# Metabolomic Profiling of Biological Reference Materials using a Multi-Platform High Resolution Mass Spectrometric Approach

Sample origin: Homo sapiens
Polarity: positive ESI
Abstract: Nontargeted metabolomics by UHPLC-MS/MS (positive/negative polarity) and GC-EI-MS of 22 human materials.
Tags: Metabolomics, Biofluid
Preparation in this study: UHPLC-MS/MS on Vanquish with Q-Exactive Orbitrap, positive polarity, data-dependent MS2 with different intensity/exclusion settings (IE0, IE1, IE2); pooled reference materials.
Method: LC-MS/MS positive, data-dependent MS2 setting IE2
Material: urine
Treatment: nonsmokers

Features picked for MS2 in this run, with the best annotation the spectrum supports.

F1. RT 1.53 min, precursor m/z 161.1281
72.0807 (8), 84.0806 (100, C5H10N+ (loss of C2H7NO2)), 98.0961 (8, C6H12N+ (loss of CH5NO2)), 116.1067 (7, C6H14NO+ (loss of CH3NO)), 126.0911 (19), 130.0860 (68, C6H12NO2+ (loss of CH5N)), 144.1018 (9, C7H14NO2+ (loss of NH3)), 161.1281 (29, C7H17N2O2+ precursor)
ID: [M+H]+, C7H16N2O2, CNCCCCC(N)C(=O)O, N-Methyllysine [level 2]

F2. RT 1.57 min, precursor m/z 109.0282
53.0389 (26, C4H5+ (loss of C2O2)), 55.0181 (20, C3H3O+ (loss of C3H2O)), 81.0334 (93, C5H5O+ (loss of CO)), 109.0283 (100, C6H5O2+ precursor)
ID: Ion formula C6H5O2+; adduct and structure open. Confidence 1.00.
Possible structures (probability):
- 1,4-benzoquinone, O=C1C=CC(=O)C=C1 as [M+H]+ 27%
- 5-Hydroxymethyl-2-furancarboxaldehyde, O=Cc1ccc(CO)o1 as [M+H-H2O]+ 10%
- 1,2-Benzoquinone, O=C1C=CC=CC1=O as [M+H]+ 6%
- not listed 57%

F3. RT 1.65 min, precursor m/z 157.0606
61.0398 (50), 97.0283 (87, C5H5O2+ (loss of CH4N2O)), 98.0348 (20), 98.9841 (4), 111.0552 (27, C5H7N2O+ (loss of CH2O2)), 111.0746 (4), 114.0549 (12, C5H8NO2+ (loss of HNCO)), 140.0341 (9, C6H6NO3+ (loss of NH3)), 140.0453 (15), 157.0606 (100, C6H9N2O3+ precursor)
ID: Ion formula C6H9N2O3+; adduct and structure open. May be an in-source fragment. Confidence 0.97.

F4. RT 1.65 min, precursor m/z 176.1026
60.0558 (10), 61.0398 (16), 70.0287 (7), 70.0651 (29, C4H8N+ (loss of C2H6N2O3)), 98.0315 (6), 113.0708 (37, C5H9N2O+ (loss of CH5NO2)), 114.0549 (7, C5H8NO2+ (loss of CH6N2O)), 115.0388 (5), 115.0864 (13, C5H11N2O+ (loss of CH3NO2)), 116.0421 (11), 116.0704 (10, C5H10NO2+ (loss of CH4N2O)), 140.0341 (5), 159.0762 (100, C6H11N2O3+ (loss of NH3))
ID: C6H13N3O3, [M+H]+: Citrulline or an isomer (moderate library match). NC(=O)NCCCC(N)C(=O)O

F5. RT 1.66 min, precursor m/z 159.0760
70.0651 (100, C4H8N+ (loss of C2H3NO3)), 86.0599 (5, C4H8NO+ (loss of C2H3NO2)), 113.0708 (97, C5H9N2O+ (loss of CH2O2)), 114.0548 (24, C5H8NO2+ (loss of CH3NO)), 115.0864 (14, C5H11N2O+ (loss of CO2)), 116.0704 (5, C5H10NO2+ (loss of HNCO)), 142.0497 (5, C6H8NO3+ (loss of NH3)), 159.0762 (56, C6H11N2O3+ precursor)
ID: Ion formula C6H11N2O3+; adduct and structure open. Confidence 1.00.

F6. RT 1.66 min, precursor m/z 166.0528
56.0497 (24, C3H6N+ (loss of C2H6O3S)), 74.0236 (100, C2H4NO2+ (loss of C3H8OS)), 75.0263 (21), 102.0548 (18, C4H8NO2+ (*CCC(N)C(=O)O)), 149.0266 (17, C5H9O3S+ (loss of NH3)), 166.0530 (18, C5H12NO3S+ precursor)
ID: Level 2: Methionine sulfoxide | C5H11NO3S | [M+H]+ | CS(=O)CCC(N)C(=O)O. (Carboxylic acids and derivatives)

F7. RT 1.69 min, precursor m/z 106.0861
58.0654 (100, C3H8N+ (loss of CH4O2)), 88.0756 (10, C4H10NO+ (loss of H2O)), 89.0834 (16), 106.0861 (100, C4H12NO2+ precursor)
ID: Likely formula C4H11NO2 ([M+H]+, ion C4H12NO2+). Confidence 0.92.
Possible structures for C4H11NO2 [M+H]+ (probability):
- 2-hydroxy-N,N-dimethylethanamine oxide, C[N+](C)([O-])CCO 49%
- not listed 51%

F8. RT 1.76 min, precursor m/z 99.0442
53.0025 (3, C3HO+ (loss of C2H6O)), 53.0389 (40, C4H5+ (loss of CH2O2)), 55.0181 (3, C3H3O+ (loss of C2H4O)), 56.9651 (7), 57.0337 (10, C3H5O+ (loss of C2H2O)), 61.0286 (2, C2H5O2+ (loss of C3H2)), 69.0335 (46, C4H5O+ (loss of CH2O)), 71.0126 (3, C3H3O2+ (loss of C2H4)), 71.0491 (36, C4H7O+ (loss of CO)), 81.0334 (18, C5H5O+ (loss of H2O)), 99.0439 (100, C5H7O2+ precursor)
ID: Ion formula C5H7O2+; adduct and structure open. Confidence 1.00.

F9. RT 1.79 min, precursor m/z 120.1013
56.0497 (50, C3H6N+ (loss of C2H8O2)), 58.0654 (13, C3H8N+ (loss of C2H6O2)), 60.0446 (21, C2H6NO+ (loss of C3H8O)), 74.0599 (74, C3H8NO+ (loss of C2H6O)), 84.0808 (53, C5H10N+ (loss of 2 H2O)), 92.0494 (6), 102.0548 (19), 102.0912 (100, C5H12NO+ (loss of H2O)), 120.1018 (52, C5H14NO2+ precursor)
ID: Likely formula C5H13NO2 ([M+H]+, ion C5H14NO2+). Confidence 0.95.
Possible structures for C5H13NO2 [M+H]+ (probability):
- 3-(ethylamino)propane-1,2-diol, CCNCC(O)CO 15%
- not listed 85%

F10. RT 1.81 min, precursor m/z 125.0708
55.0181 (1, C3H3O+ (loss of C3H6N2)), 56.0498 (2, C3H6N+ (loss of C3H3NO)), 68.9971 (1), 69.0335 (3, C4H5O+ (loss of C2H4N2)), 69.0700 (1, C5H9+ (loss of CN2O)), 79.0178 (1, C5H3O+ (loss of CH6N2)), 79.0541 (3), 80.0494 (1, C5H6N+ (loss of CH3NO)), 81.0446 (2, C4H5N2+ (loss of C2H4O)), 82.0651 (2, C5H8N+ (loss of HNCO)), 83.0489 (1, C5H7O+ (loss of CH2N2)), 83.0600 (1, C4H7N2+ (loss of C2H2O)), 84.0443 (8, C4H6NO+ (loss of C2H3N)), 92.0798 (1), 95.0600 (1, C5H7N2+ (loss of CH2O)), 96.0681 (14), 97.0284 (10), 97.0653 (3), 97.0758 (16, C5H9N2+ (loss of CO)), 98.0597 (1, C5H8NO+ (loss of HCN)), 107.0491 (2), 108.0444 (2, C6H6NO+ (loss of NH3)), 125.0708 (100, C6H9N2O+ precursor)
ID: Ion formula C6H9N2O+; adduct and structure open. Confidence 1.00.

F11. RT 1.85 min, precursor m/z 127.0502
81.0446 (100, C4H5N2+ (loss of CH2O2)), 109.0282 (4), 127.0499 (32, C5H7N2O2+ precursor)
ID: Likely formula C5H6N2O2 ([M+H]+, ion C5H7N2O2+). Confidence 1.00.
Possible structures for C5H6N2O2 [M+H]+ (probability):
- 4-imidazoleacetic acid, O=C(O)Cc1cnc[nH]1 38%
- 4,5-dihydropyrimidine-4-carboxylic acid, O=C(O)C1CC=NC=N1 7%
- not listed 55%

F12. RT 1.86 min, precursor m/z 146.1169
60.0809 (33, C3H10N+ (loss of C4H6O2)), 82.0650 (15, C5H8N+ (loss of C2H8O2)), 87.0439 (56, C4H7O2+ (loss of C3H9N)), 100.0472 (3), 100.0755 (41, C5H10NO+ (loss of C2H6O)), 128.0703 (8), 146.1172 (100, C7H16NO2+ precursor)
ID: Ion formula C7H16NO2+; adduct and structure open. Confidence 1.00.
Possible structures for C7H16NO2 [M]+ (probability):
- Acetylcholine, CC(=O)OCC[N+](C)(C)C 41%
- Deoxycarnitine, C[N+](C)(C)CCCC(=O)O 13%
- not listed 46%

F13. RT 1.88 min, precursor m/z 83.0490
53.0389 (3, C4H5+ (loss of CH2O)), 55.0181 (2, C3H3O+ (loss of C2H4)), 55.0545 (46, C4H7+ (loss of CO)), 56.0497 (20), 83.0490 (100, C5H7O+ precursor)
ID: Ion formula C5H7O+; adduct and structure open. May be an in-source fragment. Confidence 1.00.

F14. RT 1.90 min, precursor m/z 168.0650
96.0442 (33, C5H6NO+ (loss of C3H4O2)), 98.0599 (15, C5H8NO+ (loss of C3H2O2)), 122.0598 (6), 126.0547 (34, C6H8NO2+ (loss of C2H2O)), 138.0548 (100, C7H8NO2+ (loss of CH2O)), 150.0547 (19, C8H8NO2+ (loss of H2O)), 168.0652 (45, C8H10NO3+ precursor)
ID: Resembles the [M+H-2H2O]+ spectrum of N-acetylglucosamine (CC(=O)NC1C(O)OC(CO)C(O)C1O, m/z 186.0761); the precursor differs by -H2O. (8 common, 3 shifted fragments) That gives C8H10NO3+. The link is tentative.

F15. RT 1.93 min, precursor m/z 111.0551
55.0181 (2, C3H3O+ (loss of C2H4N2)), 55.0545 (22, C4H7+ (loss of CN2O)), 65.0387 (5), 67.0543 (2), 69.0335 (2, C4H5O+ (loss of CH2N2)), 82.0525 (27), 83.0491 (28), 83.0602 (41, C4H7N2+ (loss of CO)), 111.0551 (100, C5H7N2O+ precursor)
ID: Ion formula C5H7N2O+; adduct and structure open. May be an in-source fragment. Confidence 1.00.

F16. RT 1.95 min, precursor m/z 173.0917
56.0497 (5, C3H6N+ (loss of C4H7NO3)), 82.0650 (5, C5H8N+ (loss of C2H5NO3)), 84.0443 (10, C4H6NO+ (loss of C3H7NO2)), 84.0806 (51, C5H10N+ (loss of C2H3NO3)), 98.0599 (10, C5H8NO+ (loss of C2H5NO2)), 100.0755 (25, C5H10NO+ (loss of C2H3NO2)), 110.0599 (9, C6H8NO+ (loss of CH5NO2)), 127.0864 (100, C6H11N2O+ (loss of CH2O2)), 128.0703 (8, C6H10NO2+ (loss of CH3NO)), 137.0708 (12, C7H9N2O+ (loss of 2 H2O)), 155.0812 (21, C7H11N2O2+ (loss of H2O)), 173.0919 (43, C7H13N2O3+ precursor)
ID: Ion formula C7H13N2O3+; adduct and structure open. Confidence 0.99.

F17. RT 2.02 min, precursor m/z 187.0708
74.0235 (3, C2H4NO2+ (loss of C5H7NO2)), 82.0650 (8, C5H8N+ (loss of C2H3NO4)), 88.0214 (6), 97.0759 (11, C5H9N2+ (loss of C2H2O4)), 113.0707 (9, C5H9N2O+ (loss of C2H2O3)), 123.0551 (12, C6H7N2O+ (loss of CH2O2 + H2O)), 123.0914 (4), 125.0708 (35, C6H9N2O+ (loss of CH2O3)), 128.0704 (21, C6H10NO2+ (loss of CHNO2)), 141.0656 (50, C6H9N2O2+ (loss of CH2O2)), 141.1020 (54), 142.0860 (5), 145.0968 (3), 169.0605 (72, C7H9N2O3+ (loss of H2O)), 170.0808 (23), 187.0711 (100, C7H11N2O4+ precursor)
ID: Likely formula C7H10N2O4 ([M+H]+, ion C7H11N2O4+). Confidence 0.93.

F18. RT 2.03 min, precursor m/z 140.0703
70.0651 (3, C4H8N+ (loss of C3H2O2)), 94.0650 (11, C6H8N+ (loss of CH2O2)), 95.0726 (2), 96.0442 (25, C5H6NO+ (loss of C2H4O)), 96.0806 (2, C6H10N+ (loss of CO2)), 98.0599 (2, C5H8NO+ (loss of C2H2O)), 112.0757 (3, C6H10NO+ (loss of CO)), 122.0599 (12, C7H8NO+ (loss of H2O)), 123.0634 (2), 138.0548 (12), 140.0704 (100, C7H10NO2+ precursor)
ID: Likely formula C7H9NO2 ([M+H]+, ion C7H10NO2+). Likely class: Pyridines and derivatives. Confidence 0.91.
Possible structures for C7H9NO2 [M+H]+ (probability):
- deferiprone, Cc1c(O)c(=O)ccn1C 31%
- 1-methyl-1,2-dihydropyridine-3-carboxylic acid, CN1C=CC=C(C(=O)O)C1 4%
- not listed 65%
